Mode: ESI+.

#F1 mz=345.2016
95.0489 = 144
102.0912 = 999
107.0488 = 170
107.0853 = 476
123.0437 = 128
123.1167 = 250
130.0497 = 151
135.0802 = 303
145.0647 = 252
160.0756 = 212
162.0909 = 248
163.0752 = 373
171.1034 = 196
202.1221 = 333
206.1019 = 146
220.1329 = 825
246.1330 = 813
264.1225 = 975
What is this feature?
Formula only (level 4): C16H28N2O6, [M+H]+. It comes off at 0.6 min.
Peaks: m/z 95.0489 C6H7O+ | m/z 102.0912 C5H12NO+ | m/z 107.0488 C7H7O+ | m/z 107.0853 C8H11+ | m/z 123.0437 C7H7O2+ | m/z 123.1167 C9H15+ | m/z 130.0497 C5H8NO3+ | m/z 135.0802 C9H11O+ | m/z 145.0647 C10H9O+ | m/z 160.0756 C10H10NO+ | m/z 162.0909 C10H12NO+ | m/z 163.0752 C10H11O2+ | m/z 171.1034 C12H13N+• | m/z 202.1221 C13H16NO+ | m/z 206.1019 C8H16NO5+ | m/z 220.1329 C13H18NO2+ | m/z 246.1330 C11H20NO5+ loss of C5H9NO | m/z 264.1225 C14H18NO4+ loss of C2H11NO2

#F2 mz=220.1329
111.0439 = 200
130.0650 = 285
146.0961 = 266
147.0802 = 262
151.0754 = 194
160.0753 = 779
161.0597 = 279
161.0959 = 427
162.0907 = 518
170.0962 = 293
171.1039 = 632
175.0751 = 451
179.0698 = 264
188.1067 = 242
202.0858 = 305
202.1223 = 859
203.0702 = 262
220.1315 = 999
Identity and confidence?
The ion is C13H18NO2+. (p = 0.99). It comes off at 1.1 min.
Peaks: m/z 111.0439 C6H7O2+ | m/z 130.0650 C9H8N+ loss of C4H10O2 | m/z 146.0961 C10H12N+ loss of C3H6O2 | m/z 147.0802 C10H11O+ loss of C3H7NO | m/z 151.0754 C9H11O2+ loss of C4H7N | m/z 160.0753 C10H10NO+ loss of C3H8O | m/z 161.0597 C10H9O2+ loss of C3H9N | m/z 161.0959 C11H13O+ loss of C2H5NO | m/z 162.0907 C10H12NO+ loss of C3H6O | m/z 170.0962 C12H12N+ loss of CH6O2 | m/z 171.1039 C12H13N+• | m/z 175.0751 C11H11O2+ loss of C2H7N | m/z 188.1067 C12H14NO+ loss of CH4O | m/z 202.1223 C13H16NO+ loss of H2O | m/z 220.1315 precursor

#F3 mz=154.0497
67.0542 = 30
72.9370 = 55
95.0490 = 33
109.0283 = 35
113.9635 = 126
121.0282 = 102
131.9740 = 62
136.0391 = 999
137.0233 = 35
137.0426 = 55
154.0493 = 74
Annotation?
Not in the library, but it fragments like 2,5-dihydroxybenzoic acid (O=C(O)c1cc(O)ccc1O) offset by -0.9840 = +HN -O. Formula C7H7NO3, [M+H]+. Reads as O replaced by NH (such as acid to amide). Treat the relationship as a lead only. It comes off at 1.2 min.
Peaks: m/z 109.0283 C6H5O2+ loss of CH3NO | m/z 136.0391 C7H6NO2+ loss of H2O | m/z 137.0233 C7H5O3+ loss of NH3 | m/z 154.0493 precursor

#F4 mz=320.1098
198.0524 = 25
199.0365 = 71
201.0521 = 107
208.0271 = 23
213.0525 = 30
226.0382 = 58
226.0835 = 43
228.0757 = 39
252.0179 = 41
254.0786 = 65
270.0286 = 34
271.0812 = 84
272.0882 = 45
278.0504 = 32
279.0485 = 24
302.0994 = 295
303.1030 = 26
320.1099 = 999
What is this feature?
Ion C14H19NNaO6+, likely [M+Na]+ of C14H19NO6; structure open. (p = 0.94). It comes off at 1.3 min.
Peaks: m/z 198.0524 C10H9NNaO2+ | m/z 199.0365 C10H8NaO3+ | m/z 201.0521 C10H10NaO3+ | m/z 213.0525 C11H10NaO3+ | m/z 226.0835 C12H13NNaO2+ loss of C2H6O4 | m/z 228.0757 C12H13NaO3+• | m/z 272.0882 C13H15NNaO4+ loss of CH4O2 | m/z 302.0994 C14H17NNaO5+ loss of H2O | m/z 320.1099 precursor
Possible structures for C14H19NO6 [M+Na]+ (probability): CC=CC1C=CC(=O)C(O)C12C(=O)N(OC)C(C)(O)C2O, p=18% | not listed, p=82%

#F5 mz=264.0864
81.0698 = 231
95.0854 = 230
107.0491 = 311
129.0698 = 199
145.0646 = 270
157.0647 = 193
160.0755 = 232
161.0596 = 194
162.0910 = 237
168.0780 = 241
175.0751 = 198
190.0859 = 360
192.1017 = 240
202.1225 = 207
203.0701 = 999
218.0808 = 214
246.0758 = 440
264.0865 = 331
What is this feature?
The ion is C13H14NO5+. (p = 0.98). It comes off at 1.3 min.
Peaks: m/z 81.0698 C6H9+ | m/z 95.0854 C7H11+ | m/z 107.0491 C7H7O+ | m/z 129.0698 C10H9+ | m/z 145.0646 C10H9O+ | m/z 157.0647 C11H9O+ | m/z 160.0755 C10H10NO+ | m/z 161.0596 C10H9O2+ | m/z 162.0910 C10H12NO+ | m/z 168.0780 C9H12O3+• | m/z 175.0751 C11H11O2+ loss of C2H3NO3 | m/z 190.0859 C11H12NO2+ loss of C2H2O3 | m/z 192.1017 C11H14NO2+ loss of C2O3 | m/z 203.0701 C12H11O3+ loss of CH3NO2 | m/z 218.0808 C12H12NO3+ loss of CH2O2 | m/z 246.0758 C13H12NO4+ loss of H2O | m/z 264.0865 precursor

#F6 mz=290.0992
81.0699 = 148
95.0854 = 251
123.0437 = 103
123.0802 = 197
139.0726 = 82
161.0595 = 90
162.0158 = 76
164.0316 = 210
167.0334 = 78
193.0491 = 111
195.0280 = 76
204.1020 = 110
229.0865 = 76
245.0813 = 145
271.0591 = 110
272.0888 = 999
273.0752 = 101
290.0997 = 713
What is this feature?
Ion C13H17NNaO5+, likely [M+Na]+ of C13H17NO5; structure open. (p = 0.95). It comes off at 2.1 min.
Peaks: m/z 81.0699 C6H9+ | m/z 95.0854 C7H11+ | m/z 123.0437 C7H7O2+ | m/z 123.0802 C8H11O+ | m/z 139.0726 C6H12NaO2+ | m/z 161.0595 C10H9O2+ | m/z 162.0158 C6H5NNaO3+ | m/z 164.0316 C6H7NNaO3+ | m/z 167.0334 C8H7O4+ | m/z 193.0491 C10H9O4+ loss of C3H8NNaO | m/z 195.0280 C9H7O5+ loss of C4H10NNa | m/z 204.1020 C12H14NO2+ loss of CH3NaO3 | m/z 272.0888 C13H15NNaO4+ loss of H2O | m/z 290.0997 precursor

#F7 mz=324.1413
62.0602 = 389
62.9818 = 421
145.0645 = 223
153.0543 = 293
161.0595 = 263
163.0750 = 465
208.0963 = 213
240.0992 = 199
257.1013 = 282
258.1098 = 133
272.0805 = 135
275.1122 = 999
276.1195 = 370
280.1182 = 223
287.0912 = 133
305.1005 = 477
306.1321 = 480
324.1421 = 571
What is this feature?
The ion is C14H23NNaO6+. This ion alone may not settle the call. (p = 0.91). It comes off at 2.4 min.
Peaks: m/z 62.0602 C2H8NO+ | m/z 145.0645 C10H9O+ | m/z 153.0543 C8H9O3+ | m/z 161.0595 C10H9O2+ | m/z 163.0750 C10H11O2+ | m/z 208.0963 C11H14NO3+ | m/z 257.1013 C12H17O6+ loss of C2H6NNa | m/z 276.1195 C13H19NNaO4+ loss of CH4O2 | m/z 324.1421 precursor

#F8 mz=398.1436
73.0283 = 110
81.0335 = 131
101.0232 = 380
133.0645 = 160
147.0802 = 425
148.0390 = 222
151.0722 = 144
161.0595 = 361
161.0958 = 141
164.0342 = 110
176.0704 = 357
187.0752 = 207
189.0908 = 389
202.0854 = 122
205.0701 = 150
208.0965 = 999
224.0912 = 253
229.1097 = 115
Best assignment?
The ion is C18H24NO9+. (p = 0.99). It comes off at 2.5 min.
Peaks: m/z 73.0283 C3H5O2+ | m/z 81.0335 C5H5O+ | m/z 101.0232 C4H5O3+ | m/z 133.0645 C9H9O+ | m/z 147.0802 C10H11O+ | m/z 148.0390 C8H6NO2+ | m/z 161.0595 C10H9O2+ | m/z 161.0958 C11H13O+ | m/z 164.0342 C8H6NO3+ | m/z 176.0704 C10H10NO2+ | m/z 187.0752 C12H11O2+ | m/z 189.0908 C12H13O2+ | m/z 202.0854 C12H12NO2+ | m/z 205.0701 C8H13O6+ | m/z 208.0965 C11H14NO3+ | m/z 224.0912 C11H14NO4+ | m/z 229.1097 C14H15NO2+•

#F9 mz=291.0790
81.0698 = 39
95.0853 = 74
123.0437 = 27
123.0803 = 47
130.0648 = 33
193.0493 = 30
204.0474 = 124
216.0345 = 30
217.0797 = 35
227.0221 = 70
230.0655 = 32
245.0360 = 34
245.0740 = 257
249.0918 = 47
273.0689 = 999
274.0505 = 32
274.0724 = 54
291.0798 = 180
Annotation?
The ion is C14H15N2O3S+. (p = 0.95). It comes off at 2.7 min.
Peaks: m/z 95.0853 C7H11+ | m/z 123.0803 C8H11O+ | m/z 204.0474 C11H10NOS+ loss of C3H5NO2 | m/z 245.0740 C13H13N2OS+ loss of CH2O2 | m/z 273.0689 C14H13N2O2S+ loss of H2O | m/z 291.0798 precursor

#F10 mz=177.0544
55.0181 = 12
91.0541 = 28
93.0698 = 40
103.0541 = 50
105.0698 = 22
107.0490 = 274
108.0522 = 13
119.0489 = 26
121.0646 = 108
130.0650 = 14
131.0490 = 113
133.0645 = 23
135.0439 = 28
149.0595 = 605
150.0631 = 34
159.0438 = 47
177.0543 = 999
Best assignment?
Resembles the [M+H-H2O]+ spectrum of Caffeic acid (O=C(O)C=Cc1ccc(O)c(O)c1, m/z 163.0390); the precursor differs by +CH2. That gives C10H9O3+. The scaffold is a hypothesis. It comes off at 2.8 min.
Peaks: m/z 93.0698 C7H9+ loss of C3O3 | m/z 103.0541 C8H7+ loss of C2H2O3 | m/z 107.0490 C7H7O+ loss of C3H2O2 | m/z 121.0646 C8H9O+ loss of C2O2 | m/z 131.0490 C9H7O+ loss of CH2O2 | m/z 135.0439 C8H7O2+ loss of C2H2O | m/z 149.0595 C9H9O2+ loss of CO | m/z 159.0438 C10H7O2+ loss of H2O | m/z 177.0543 precursor

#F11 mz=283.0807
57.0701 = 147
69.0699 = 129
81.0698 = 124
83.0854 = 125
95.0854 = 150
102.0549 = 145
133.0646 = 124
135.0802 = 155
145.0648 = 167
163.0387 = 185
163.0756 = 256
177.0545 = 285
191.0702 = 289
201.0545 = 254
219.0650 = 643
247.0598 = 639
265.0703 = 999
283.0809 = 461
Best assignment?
Ion C13H15O7+, likely [M+H]+ of C13H14O7; structure open. (p = 0.93). It comes off at 2.8 min.
Peaks: m/z 57.0701 C4H9+ | m/z 69.0699 C5H9+ | m/z 81.0698 C6H9+ | m/z 83.0854 C6H11+ | m/z 95.0854 C7H11+ | m/z 133.0646 C9H9O+ | m/z 135.0802 C9H11O+ | m/z 145.0648 C10H9O+ | m/z 163.0387 C9H7O3+ | m/z 163.0756 C10H11O2+ | m/z 177.0545 C10H9O3+ | m/z 191.0702 C11H11O3+ loss of C2H4O4 | m/z 201.0545 C12H9O3+ loss of CH6O4 | m/z 219.0650 C12H11O4+ loss of CH2O2 + H2O | m/z 247.0598 C13H11O5+ loss of 2 H2O | m/z 265.0703 C13H13O6+ loss of H2O | m/z 283.0809 precursor

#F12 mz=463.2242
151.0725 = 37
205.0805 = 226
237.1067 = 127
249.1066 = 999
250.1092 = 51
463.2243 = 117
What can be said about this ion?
Not annotated. It comes off at 2.9 min.

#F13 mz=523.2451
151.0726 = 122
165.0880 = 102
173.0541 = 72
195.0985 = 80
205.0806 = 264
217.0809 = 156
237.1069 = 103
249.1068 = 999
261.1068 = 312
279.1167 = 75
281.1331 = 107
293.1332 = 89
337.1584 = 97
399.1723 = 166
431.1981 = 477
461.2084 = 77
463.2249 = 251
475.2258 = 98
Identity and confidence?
No annotation. It comes off at 3.2 min.

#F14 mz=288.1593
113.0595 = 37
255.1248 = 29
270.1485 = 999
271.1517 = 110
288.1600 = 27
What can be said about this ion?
Ion C17H22NO3+, likely [M+H]+ of C17H21NO3; structure open. (p = 0.93). It comes off at 3.2 min.
Peaks: m/z 270.1485 C17H20NO2+ loss of H2O | m/z 288.1600 precursor

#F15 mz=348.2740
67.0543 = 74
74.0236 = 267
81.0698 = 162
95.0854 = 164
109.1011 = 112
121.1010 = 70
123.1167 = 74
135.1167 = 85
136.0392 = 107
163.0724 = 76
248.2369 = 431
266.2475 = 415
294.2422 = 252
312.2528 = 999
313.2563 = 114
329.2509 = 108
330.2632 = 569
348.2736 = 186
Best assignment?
Ion C18H38NO5+, likely [M+H]+ of C18H37NO5; structure open. (p = 1.00). It comes off at 3.7 min.
Peaks: m/z 67.0543 C5H7+ | m/z 74.0236 C2H4NO2+ | m/z 81.0698 C6H9+ | m/z 95.0854 C7H11+ | m/z 109.1011 C8H13+ | m/z 123.1167 C9H15+ | m/z 135.1167 C10H15+ | m/z 248.2369 C17H30N+ | m/z 266.2475 C17H32NO+ loss of CH6O4 | m/z 294.2422 C18H32NO2+ loss of 3 H2O | m/z 312.2528 C18H34NO3+ loss of 2 H2O | m/z 330.2632 C18H36NO4+ loss of H2O | m/z 348.2736 precursor

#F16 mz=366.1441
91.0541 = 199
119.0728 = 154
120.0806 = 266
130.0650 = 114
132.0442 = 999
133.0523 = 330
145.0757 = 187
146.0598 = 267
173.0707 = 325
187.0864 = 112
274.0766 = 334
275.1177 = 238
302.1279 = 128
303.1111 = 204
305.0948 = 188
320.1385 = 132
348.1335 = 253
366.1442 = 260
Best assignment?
Ion C20H20N3O4+, likely [M+H]+ of C20H19N3O4; structure open. Likely class: Carboxylic acids and derivatives. (p = 0.98). It comes off at 3.7 min.
Peaks: m/z 91.0541 C7H7+ | m/z 119.0728 C8H9N+• | m/z 120.0806 C8H10N+ | m/z 130.0650 C9H8N+ | m/z 132.0442 C8H6NO+ | m/z 133.0523 C8H7NO+• | m/z 145.0757 C9H9N2+ | m/z 146.0598 C9H8NO+ | m/z 173.0707 C10H9N2O+ | m/z 187.0864 C11H11N2O+ | m/z 275.1177 C18H15N2O+ loss of C2H5NO3 | m/z 302.1279 C19H16N3O+ loss of CH2O2 + H2O | m/z 320.1385 C19H18N3O2+ loss of CH2O2 | m/z 348.1335 C20H18N3O3+ loss of H2O | m/z 366.1442 precursor
Possible structures for C20H19N3O4 [M+H]+ (probability): Raistrickindole A, O=C1C(Cc2ccccc2)N=C(O)C2CC3(O)c4ccccc4NC3ON12, p=29% | 2R, 3R-dioxeto-Cyclo-(L-Trp-Phe), O=C1NC(CC23OOC2Nc2ccccc23)C(=O)NC1Cc1ccccc1, p=9% | not listed, p=62%

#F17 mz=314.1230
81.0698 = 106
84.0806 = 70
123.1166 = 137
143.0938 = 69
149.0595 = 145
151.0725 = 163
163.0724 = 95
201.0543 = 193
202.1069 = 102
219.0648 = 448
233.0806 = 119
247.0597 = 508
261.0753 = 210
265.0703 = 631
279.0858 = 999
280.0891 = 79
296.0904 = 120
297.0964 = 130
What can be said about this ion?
Ion C14H20NO7+, likely [M+NH4]+ of C14H16O7; structure open. (p = 0.99). It comes off at 3.7 min.
Peaks: m/z 81.0698 C6H9+ | m/z 123.1166 C9H15+ | m/z 149.0595 C9H9O2+ | m/z 201.0543 C12H9O3+ | m/z 202.1069 C9H16NO4+ | m/z 219.0648 C12H11O4+ loss of C2H9NO3 | m/z 233.0806 C13H13O4+ loss of CH7NO3 | m/z 247.0597 C13H11O5+ loss of CH9NO2 | m/z 261.0753 C14H13O5+ loss of 2 H2O + NH3 | m/z 265.0703 C13H13O6+ loss of CH7NO | m/z 279.0858 C14H15O6+ loss of H2O + NH3 | m/z 297.0964 C14H17O7+ loss of NH3

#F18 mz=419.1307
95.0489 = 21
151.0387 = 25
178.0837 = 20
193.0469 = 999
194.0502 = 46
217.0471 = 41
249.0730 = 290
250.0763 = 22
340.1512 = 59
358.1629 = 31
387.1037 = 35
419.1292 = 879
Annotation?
Ion C19H24NaO9+, likely [M+Na]+ of C19H24O9; structure open. (p = 0.96). It comes off at 3.9 min.
Peaks: m/z 193.0469 C8H10NaO4+ | m/z 217.0471 C10H10NaO4+ | m/z 249.0730 C11H14NaO5+ | m/z 419.1292 precursor

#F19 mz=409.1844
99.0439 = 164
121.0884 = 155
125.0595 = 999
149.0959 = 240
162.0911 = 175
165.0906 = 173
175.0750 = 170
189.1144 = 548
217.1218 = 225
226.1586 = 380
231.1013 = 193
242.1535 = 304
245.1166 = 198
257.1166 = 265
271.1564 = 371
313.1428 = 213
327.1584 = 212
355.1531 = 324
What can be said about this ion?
Ion C21H29O8+, likely [M+H]+ of C21H28O8; structure open. (p = 0.92). It comes off at 3.9 min.
Peaks: m/z 99.0439 C5H7O2+ | m/z 125.0595 C7H9O2+ | m/z 149.0959 C10H13O+ | m/z 165.0906 C10H13O2+ | m/z 175.0750 C11H11O2+ | m/z 217.1218 C14H17O2+ | m/z 231.1013 C14H15O3+ | m/z 245.1166 C15H17O3+ | m/z 257.1166 C16H17O3+ | m/z 313.1428 C19H21O4+ loss of C2H8O4 | m/z 327.1584 C20H23O4+ loss of CH6O4 | m/z 355.1531 C21H23O5+ loss of 3 H2O

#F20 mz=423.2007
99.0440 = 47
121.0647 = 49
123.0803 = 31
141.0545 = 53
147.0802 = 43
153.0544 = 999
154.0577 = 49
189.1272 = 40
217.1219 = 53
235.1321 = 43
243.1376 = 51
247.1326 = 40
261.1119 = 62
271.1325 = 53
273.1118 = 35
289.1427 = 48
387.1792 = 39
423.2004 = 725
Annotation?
Ion C22H31O8+, likely [M+H]+ of C22H30O8; structure open. (p = 0.98). It comes off at 3.9 min.
Peaks: m/z 99.0440 C5H7O2+ | m/z 121.0647 C8H9O+ | m/z 141.0545 C7H9O3+ | m/z 147.0802 C10H11O+ | m/z 153.0544 C8H9O3+ | m/z 189.1272 C13H17O+ | m/z 217.1219 C14H17O2+ | m/z 235.1321 C14H19O3+ | m/z 243.1376 C16H19O2+ | m/z 261.1119 C15H17O4+ | m/z 271.1325 C17H19O3+ | m/z 289.1427 C17H21O4+ | m/z 423.2004 precursor

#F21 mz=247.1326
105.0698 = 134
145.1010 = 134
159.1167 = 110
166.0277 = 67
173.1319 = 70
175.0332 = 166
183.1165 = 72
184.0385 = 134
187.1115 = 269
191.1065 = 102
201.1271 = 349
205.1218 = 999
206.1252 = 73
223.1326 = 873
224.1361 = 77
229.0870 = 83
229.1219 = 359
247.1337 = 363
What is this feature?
The ion is C15H19O3+. (p = 0.99). It comes off at 3.9 min.
Peaks: m/z 105.0698 C8H9+ | m/z 145.1010 C11H13+ | m/z 159.1167 C12H15+ loss of C3H4O3 | m/z 173.1319 C13H17+ loss of C2H2O3 | m/z 183.1165 C14H15+ loss of CH2O2 + H2O | m/z 187.1115 C13H15O+ loss of C2H4O2 | m/z 191.1065 C12H15O2+ loss of C3H4O | m/z 201.1271 C14H17O+ loss of CH2O2 | m/z 205.1218 C13H17O2+ loss of C2H2O | m/z 229.1219 C15H17O2+ loss of H2O | m/z 247.1337 precursor

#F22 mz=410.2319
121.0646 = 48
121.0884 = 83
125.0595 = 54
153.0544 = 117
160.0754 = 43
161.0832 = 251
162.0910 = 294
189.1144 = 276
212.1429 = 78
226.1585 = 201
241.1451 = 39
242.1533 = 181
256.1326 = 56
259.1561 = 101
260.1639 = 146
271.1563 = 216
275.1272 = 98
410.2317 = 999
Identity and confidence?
Ion formula probably C25H32NO4+. (p = 0.89). It comes off at 3.9 min.
Peaks: m/z 121.0646 C8H9O+ | m/z 125.0595 C7H9O2+ | m/z 153.0544 C8H9O3+ | m/z 160.0754 C10H10NO+ | m/z 161.0832 C10H11NO+• | m/z 162.0910 C10H12NO+ | m/z 189.1144 C12H15NO+• | m/z 212.1429 C15H18N+ | m/z 226.1585 C16H20N+ | m/z 241.1451 C16H19NO+• | m/z 242.1533 C16H20NO+ | m/z 256.1326 C16H18NO2+ | m/z 259.1561 C16H21NO2+• | m/z 260.1639 C16H22NO2+ | m/z 271.1563 C17H21NO2+• | m/z 275.1272 C16H19O4+ | m/z 410.2317 precursor

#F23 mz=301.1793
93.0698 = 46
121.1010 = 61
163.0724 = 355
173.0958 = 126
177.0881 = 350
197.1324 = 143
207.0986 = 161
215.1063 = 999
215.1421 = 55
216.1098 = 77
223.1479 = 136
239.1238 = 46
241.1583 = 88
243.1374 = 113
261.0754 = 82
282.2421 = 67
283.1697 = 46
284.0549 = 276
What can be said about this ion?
The ion is C19H25O3+. (p = 0.99). It comes off at 4.0 min.
Peaks: m/z 93.0698 C7H9+ | m/z 173.0958 C12H13O+ | m/z 197.1324 C15H17+ | m/z 215.1063 C14H15O2+ loss of C5H10O | m/z 215.1421 C15H19O+ loss of C4H6O2 | m/z 223.1479 C17H19+ loss of C2H6O3 | m/z 241.1583 C17H21O+ loss of C2H4O2 | m/z 243.1374 C16H19O2+ loss of C3H6O | m/z 283.1697 C19H23O2+ loss of H2O

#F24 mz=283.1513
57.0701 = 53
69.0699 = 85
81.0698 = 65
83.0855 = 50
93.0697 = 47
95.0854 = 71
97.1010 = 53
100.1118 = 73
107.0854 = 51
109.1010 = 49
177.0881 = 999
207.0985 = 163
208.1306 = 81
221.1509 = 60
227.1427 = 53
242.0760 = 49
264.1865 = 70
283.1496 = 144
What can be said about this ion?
The ion is C13H24NaO5+. This ion alone may not settle the call. (p = 0.96). It comes off at 4.1 min.
Peaks: m/z 57.0701 C4H9+ | m/z 69.0699 C5H9+ | m/z 81.0698 C6H9+ | m/z 83.0855 C6H11+ | m/z 93.0697 C7H9+ | m/z 95.0854 C7H11+ | m/z 97.1010 C7H13+ | m/z 107.0854 C8H11+ | m/z 109.1010 C8H13+ | m/z 177.0881 C9H14NaO2+ | m/z 207.0985 C10H16NaO3+ loss of C3H8O2 | m/z 221.1509 C12H22NaO2+ loss of CH2O3 | m/z 283.1496 precursor

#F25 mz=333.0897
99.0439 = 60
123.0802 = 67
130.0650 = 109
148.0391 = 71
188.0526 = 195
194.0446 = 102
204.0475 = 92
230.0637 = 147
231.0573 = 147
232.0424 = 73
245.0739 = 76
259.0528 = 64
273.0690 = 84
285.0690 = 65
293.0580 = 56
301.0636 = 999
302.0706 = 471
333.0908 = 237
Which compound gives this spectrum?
Ion C16H17N2O4S+, likely [M+H]+ of C16H16N2O4S; structure open. (p = 0.92). It comes off at 4.1 min.
Peaks: m/z 99.0439 C5H7O2+ | m/z 123.0802 C8H11O+ | m/z 130.0650 C9H8N+ | m/z 148.0391 C8H6NO2+ | m/z 188.0526 C11H10NS+ | m/z 194.0446 C9H8NO4+ | m/z 204.0475 C11H10NOS+ | m/z 230.0637 C13H12NOS+ | m/z 232.0424 C12H10NO2S+ | m/z 245.0739 C13H13N2OS+ loss of C3H4O3 | m/z 259.0528 C13H11N2O2S+ loss of C3H6O2 | m/z 273.0690 C14H13N2O2S+ loss of C2H4O2 | m/z 285.0690 C15H13N2O2S+ loss of CH4O2 | m/z 293.0580 C13H13N2O4S+ loss of C3H4 | m/z 301.0636 C15H13N2O3S+ loss of CH4O | m/z 302.0706 C15H14N2O3S+• | m/z 333.0908 precursor

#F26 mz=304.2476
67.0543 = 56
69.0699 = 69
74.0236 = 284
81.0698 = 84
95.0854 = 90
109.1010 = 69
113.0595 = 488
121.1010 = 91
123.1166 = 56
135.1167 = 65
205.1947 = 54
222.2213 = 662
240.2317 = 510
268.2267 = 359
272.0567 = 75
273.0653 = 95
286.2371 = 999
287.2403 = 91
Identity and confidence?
Ion C16H34NO4+, likely [M+H]+ of C16H33NO4; structure open. (p = 0.99). It comes off at 4.3 min.
Peaks: m/z 67.0543 C5H7+ | m/z 69.0699 C5H9+ | m/z 74.0236 C2H4NO2+ | m/z 81.0698 C6H9+ | m/z 95.0854 C7H11+ | m/z 109.1010 C8H13+ | m/z 113.0595 C6H9O2+ | m/z 123.1166 C9H15+ | m/z 135.1167 C10H15+ | m/z 205.1947 C15H25+ loss of CH9NO4 | m/z 222.2213 C15H28N+ loss of CH6O4 | m/z 240.2317 C15H30NO+ loss of CH2O2 + H2O | m/z 268.2267 C16H30NO2+ loss of 2 H2O | m/z 286.2371 C16H32NO3+ loss of H2O

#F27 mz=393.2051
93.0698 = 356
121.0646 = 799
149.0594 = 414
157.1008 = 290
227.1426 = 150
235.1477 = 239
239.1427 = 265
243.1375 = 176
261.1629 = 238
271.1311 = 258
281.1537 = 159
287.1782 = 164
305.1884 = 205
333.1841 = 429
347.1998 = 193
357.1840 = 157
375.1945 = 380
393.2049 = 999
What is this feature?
The ion is C25H29O4+. (p = 1.00). It comes off at 4.3 min.
Peaks: m/z 93.0698 C7H9+ | m/z 121.0646 C8H9O+ | m/z 149.0594 C9H9O2+ | m/z 157.1008 C12H13+ | m/z 227.1426 C16H19O+ | m/z 235.1477 C18H19+ | m/z 239.1427 C17H19O+ | m/z 243.1375 C16H19O2+ | m/z 261.1629 C20H21+ | m/z 281.1537 C19H21O2+ | m/z 287.1782 C22H23+ | m/z 333.1841 C23H25O2+ loss of C2H4O2 | m/z 347.1998 C24H27O2+ loss of CH2O2 | m/z 357.1840 C25H25O2+ loss of 2 H2O | m/z 375.1945 C25H27O3+ loss of H2O | m/z 393.2049 precursor

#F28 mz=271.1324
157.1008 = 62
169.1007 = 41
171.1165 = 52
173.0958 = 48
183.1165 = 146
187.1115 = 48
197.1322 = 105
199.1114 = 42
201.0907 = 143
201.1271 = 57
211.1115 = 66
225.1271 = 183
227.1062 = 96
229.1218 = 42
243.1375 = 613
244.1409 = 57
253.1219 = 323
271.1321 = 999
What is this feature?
The ion is C17H19O3+. (p = 1.00) Co-elutes with F27, which gives this ion as a fragment: possibly formed in the source. It comes off at 4.3 min.
Peaks: m/z 157.1008 C12H13+ | m/z 169.1007 C13H13+ | m/z 171.1165 C13H15+ | m/z 173.0958 C12H13O+ loss of C5H6O2 | m/z 183.1165 C14H15+ loss of C3H4O3 | m/z 187.1115 C13H15O+ loss of C4H4O2 | m/z 197.1322 C15H17+ loss of C2H2O3 | m/z 199.1114 C14H15O+ loss of C3H4O2 | m/z 201.0907 C13H13O2+ loss of C4H6O | m/z 201.1271 C14H17O+ loss of C3H2O2 | m/z 211.1115 C15H15O+ loss of C2H4O2 | m/z 225.1271 C16H17O+ loss of CH2O2 | m/z 227.1062 C15H15O2+ loss of C2H4O | m/z 229.1218 C15H17O2+ loss of C2H2O | m/z 243.1375 C16H19O2+ loss of CO | m/z 253.1219 C17H17O2+ loss of H2O | m/z 271.1321 precursor

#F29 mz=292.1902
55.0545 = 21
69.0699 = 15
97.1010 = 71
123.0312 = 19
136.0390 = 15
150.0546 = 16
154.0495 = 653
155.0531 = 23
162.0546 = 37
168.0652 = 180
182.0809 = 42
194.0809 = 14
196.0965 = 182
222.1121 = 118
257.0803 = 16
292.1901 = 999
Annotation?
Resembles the [M+H]+ spectrum of 2-hydroxy-6,6a,8,10-tetramethyl-6,7,8,9,10,10a-hexahydroisochromeno[4,3-c]pyridin-1-one (CC1CC(C)C2c3c(ccn(O)c3=O)OC(C)C2(C)C1, m/z 278.1751); the precursor differs by +CH2. Formula C17H25NO3, [M+H]+. Most simply one more CH2 (methylated form or homolog), position undetermined. The link is tentative. It comes off at 4.3 min.
Peaks: m/z 136.0390 C7H6NO2+ | m/z 150.0546 C8H8NO2+ | m/z 154.0495 C7H8NO3+ | m/z 162.0546 C9H8NO2+ | m/z 168.0652 C8H10NO3+ | m/z 182.0809 C9H12NO3+ | m/z 194.0809 C10H12NO3+ loss of C7H14 | m/z 196.0965 C10H14NO3+ loss of C7H12 | m/z 222.1121 C12H16NO3+ loss of C5H10 | m/z 292.1901 precursor

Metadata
Sample origin: Alternaria
Instrument: Q Exactive
Extract: ethyl acetate
Material: fungal culture extract
Method: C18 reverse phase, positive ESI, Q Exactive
Time: 3 weeks
Data set: Chemical and Genetic Fungal Diversity
Tags: LCMS, ALTERNARIA
